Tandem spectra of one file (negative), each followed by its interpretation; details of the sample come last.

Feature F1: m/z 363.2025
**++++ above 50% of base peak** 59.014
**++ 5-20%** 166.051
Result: Composition C17H31O8-; not identified further. (p = 1.00). Energy setting: 27.5.
Assigned peaks: 59.014 = C2H3O2-

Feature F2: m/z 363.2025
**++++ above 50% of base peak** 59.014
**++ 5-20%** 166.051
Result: Composition C17H31O8-; not identified further. (p = 1.00). Energy setting: 27.5.
Assigned peaks: 59.014 = C2H3O2-

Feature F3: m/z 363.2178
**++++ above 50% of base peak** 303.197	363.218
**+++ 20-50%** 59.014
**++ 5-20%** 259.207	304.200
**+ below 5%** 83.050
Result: Composition C21H31O5-; not identified further. (p = 1.00). Energy setting: 27.5.
Assigned peaks: 59.014 = C2H3O2-; 259.207 = C18H27O-; 303.197 = C19H27O3- (C2H4O2 lost); 363.218 = precursor

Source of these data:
Study organism: Sagittaria trifolia
MS platform: Q Exactive
Study: Reference metabolome of Sagittaria trifolia, several tissues, redundant spectra removed
